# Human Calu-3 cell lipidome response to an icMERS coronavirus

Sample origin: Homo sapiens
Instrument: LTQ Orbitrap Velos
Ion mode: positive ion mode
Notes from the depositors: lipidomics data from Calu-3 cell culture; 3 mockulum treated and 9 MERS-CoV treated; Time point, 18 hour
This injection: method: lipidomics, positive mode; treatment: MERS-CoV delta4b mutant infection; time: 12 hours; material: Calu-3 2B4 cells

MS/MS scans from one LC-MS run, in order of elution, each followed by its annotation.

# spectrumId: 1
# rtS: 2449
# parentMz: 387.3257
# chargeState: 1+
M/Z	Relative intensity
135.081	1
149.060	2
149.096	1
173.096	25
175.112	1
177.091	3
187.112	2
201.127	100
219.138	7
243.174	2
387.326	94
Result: Tentative composition C26H43O2+.
Peaks: m/z 173.096 C12H13O+ | m/z 201.127 C14H17O+ | m/z 219.138 C14H19O2+ | m/z 387.326 C26H43O2+ precursor

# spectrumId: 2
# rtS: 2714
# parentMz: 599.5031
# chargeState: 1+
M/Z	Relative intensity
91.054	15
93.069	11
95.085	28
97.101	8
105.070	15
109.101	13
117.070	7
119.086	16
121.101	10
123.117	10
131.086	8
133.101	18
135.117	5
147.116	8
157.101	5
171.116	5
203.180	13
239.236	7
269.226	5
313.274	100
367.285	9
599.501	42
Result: Tentative composition C39H67O4+. Likely class: Glycerolipids.
Peaks: m/z 91.054 C7H7+ | m/z 93.069 C7H9+ | m/z 95.085 C7H11+ | m/z 97.101 C7H13+ | m/z 105.070 C8H9+ | m/z 109.101 C8H13+ | m/z 117.070 C9H9+ | m/z 119.086 C9H11+ | m/z 121.101 C9H13+ | m/z 123.117 C9H15+ | m/z 131.086 C10H11+ | m/z 133.101 C10H13+ | m/z 135.117 C10H15+ | m/z 147.116 C11H15+ | m/z 157.101 C12H13+ | m/z 171.116 C13H15+ | m/z 203.180 C15H23+ | m/z 239.236 C16H31O+ | m/z 269.226 C20H29+ | m/z 313.274 C19H37O3+ | m/z 367.285 C22H39O4+ | m/z 599.501 C39H67O4+ precursor

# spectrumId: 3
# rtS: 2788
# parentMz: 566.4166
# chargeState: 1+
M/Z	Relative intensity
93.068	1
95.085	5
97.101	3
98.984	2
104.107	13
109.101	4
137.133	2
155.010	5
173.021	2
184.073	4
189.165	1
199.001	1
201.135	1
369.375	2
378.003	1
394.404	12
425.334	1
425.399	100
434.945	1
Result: lysophosphatidylethanolamine; LPE 24:0; C29H60NO7P; [M+H]+. The spectrum gives chain length, not branching or attachment site.
Peaks: m/z 95.085 C7H11+ | m/z 109.101 C8H13+ | m/z 155.010 C3H8O5P+ | m/z 394.404 C26H52NO+ | m/z 425.399 C27H53O3+

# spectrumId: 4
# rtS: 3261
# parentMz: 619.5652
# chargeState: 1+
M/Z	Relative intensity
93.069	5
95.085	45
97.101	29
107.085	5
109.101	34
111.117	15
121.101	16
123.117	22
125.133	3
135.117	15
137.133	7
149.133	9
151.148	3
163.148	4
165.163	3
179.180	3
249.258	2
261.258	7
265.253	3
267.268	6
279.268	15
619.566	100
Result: C40H75O4+; most likely C40H76O5 as [M+H-H2O]+. No structure assigned. Likely class: Glycerolipids.
Peaks: m/z 93.069 C7H9+ | m/z 95.085 C7H11+ | m/z 97.101 C7H13+ | m/z 107.085 C8H11+ | m/z 109.101 C8H13+ | m/z 111.117 C8H15+ | m/z 121.101 C9H13+ | m/z 123.117 C9H15+ | m/z 125.133 C9H17+ | m/z 135.117 C10H15+ | m/z 137.133 C10H17+ | m/z 149.133 C11H17+ | m/z 151.148 C11H19+ | m/z 163.148 C12H19+ | m/z 165.163 C12H21+ | m/z 179.180 C13H23+ | m/z 249.258 C18H33+ | m/z 261.258 C19H33+ | m/z 265.253 C18H33O+ | m/z 267.268 C18H35O+ | m/z 279.268 C19H35O+ | m/z 619.566 C40H75O4+ precursor

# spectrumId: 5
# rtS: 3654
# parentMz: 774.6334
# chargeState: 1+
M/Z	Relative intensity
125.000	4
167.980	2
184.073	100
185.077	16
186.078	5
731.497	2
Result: Level 3: PC O-36:1 | C44H88NO7P | [M+H]+.
Peaks: m/z 184.073 C5H15NO4P+

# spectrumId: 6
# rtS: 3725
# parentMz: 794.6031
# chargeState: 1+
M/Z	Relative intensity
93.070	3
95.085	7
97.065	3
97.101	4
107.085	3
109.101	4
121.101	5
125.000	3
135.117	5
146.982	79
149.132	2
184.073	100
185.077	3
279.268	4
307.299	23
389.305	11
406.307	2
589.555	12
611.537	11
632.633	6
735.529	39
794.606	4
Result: The ion is C44H86NNaO7P+. Likely class: Glycerophospholipids.
Peaks: m/z 95.085 C7H11+ | m/z 121.101 C9H13+ | m/z 135.117 C10H15+ | m/z 146.982 C2H5NaO4P+ | m/z 307.299 C21H39O+ | m/z 389.305 C25H41O3+ | m/z 735.529 C41H77NaO7P+ (loss of C3H9N) | m/z 794.606 C44H86NNaO7P+ precursor

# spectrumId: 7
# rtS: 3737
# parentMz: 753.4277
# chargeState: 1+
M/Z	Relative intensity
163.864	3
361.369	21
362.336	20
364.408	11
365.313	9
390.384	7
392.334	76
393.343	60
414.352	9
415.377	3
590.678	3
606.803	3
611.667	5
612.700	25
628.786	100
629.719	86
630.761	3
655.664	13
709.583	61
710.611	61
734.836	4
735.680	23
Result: No annotation.

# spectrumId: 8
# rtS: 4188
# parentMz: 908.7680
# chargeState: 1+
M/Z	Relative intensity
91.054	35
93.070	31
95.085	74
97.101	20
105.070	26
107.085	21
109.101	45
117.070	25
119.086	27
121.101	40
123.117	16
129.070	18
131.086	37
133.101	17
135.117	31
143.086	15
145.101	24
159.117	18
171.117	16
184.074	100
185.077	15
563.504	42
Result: Formula C58H98O6 ([M+NH4]+), rings plus double bonds: 10. No structure assigned.
Peaks: m/z 91.054 C7H7+ | m/z 93.070 C7H9+ | m/z 95.085 C7H11+ | m/z 97.101 C7H13+ | m/z 105.070 C8H9+ | m/z 107.085 C8H11+ | m/z 109.101 C8H13+ | m/z 117.070 C9H9+ | m/z 119.086 C9H11+ | m/z 121.101 C9H13+ | m/z 123.117 C9H15+ | m/z 129.070 C10H9+ | m/z 131.086 C10H11+ | m/z 133.101 C10H13+ | m/z 135.117 C10H15+ | m/z 143.086 C11H11+ | m/z 145.101 C11H13+ | m/z 159.117 C12H15+ | m/z 171.117 C13H15+ | m/z 184.074 C9H12O4+• | m/z 563.504 C36H67O4+

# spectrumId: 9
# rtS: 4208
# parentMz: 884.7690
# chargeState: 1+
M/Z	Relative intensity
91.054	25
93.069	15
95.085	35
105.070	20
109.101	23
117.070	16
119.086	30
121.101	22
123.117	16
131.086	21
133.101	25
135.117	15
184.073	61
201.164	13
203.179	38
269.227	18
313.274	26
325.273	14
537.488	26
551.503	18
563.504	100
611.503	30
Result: triacylglycerol; TG 53:5; C56H98O6; [M+NH4]+.
Peaks: m/z 91.054 C7H7+ | m/z 93.069 C7H9+ | m/z 95.085 C7H11+ | m/z 105.070 C8H9+ | m/z 109.101 C8H13+ | m/z 117.070 C9H9+ | m/z 119.086 C9H11+ | m/z 121.101 C9H13+ | m/z 123.117 C9H15+ | m/z 131.086 C10H11+ | m/z 133.101 C10H13+ | m/z 135.117 C10H15+ | m/z 201.164 C15H21+ | m/z 203.179 C15H23+ | m/z 269.227 C20H29+ | m/z 313.274 C19H37O3+ | m/z 325.273 C20H37O3+ | m/z 537.488 C34H65O4+ | m/z 551.503 C35H67O4+ | m/z 563.504 C36H67O4+ | m/z 611.503 C40H67O4+

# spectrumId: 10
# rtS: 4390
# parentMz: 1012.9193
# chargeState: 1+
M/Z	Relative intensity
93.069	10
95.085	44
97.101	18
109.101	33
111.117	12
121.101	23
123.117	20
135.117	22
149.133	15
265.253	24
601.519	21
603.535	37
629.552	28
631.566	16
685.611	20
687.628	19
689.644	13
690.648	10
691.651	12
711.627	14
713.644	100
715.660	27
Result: C65H122NO6+; most likely C65H118O6 as [M+NH4]+. No structure assigned. Likely class: Glycerolipids.
Peaks: m/z 93.069 C7H9+ | m/z 95.085 C7H11+ | m/z 97.101 C7H13+ | m/z 109.101 C8H13+ | m/z 111.117 C8H15+ | m/z 121.101 C9H13+ | m/z 123.117 C9H15+ | m/z 135.117 C10H15+ | m/z 149.133 C11H17+ | m/z 265.253 C18H33O+ | m/z 601.519 C39H69O4+ | m/z 603.535 C39H71O4+ | m/z 629.552 C41H73O4+ | m/z 631.566 C41H75O4+ | m/z 685.611 C45H81O4+ | m/z 687.628 C45H83O4+ | m/z 689.644 C45H85O4+ | m/z 711.627 C47H83O4+ | m/z 713.644 C47H85O4+ | m/z 715.660 C47H87O4+
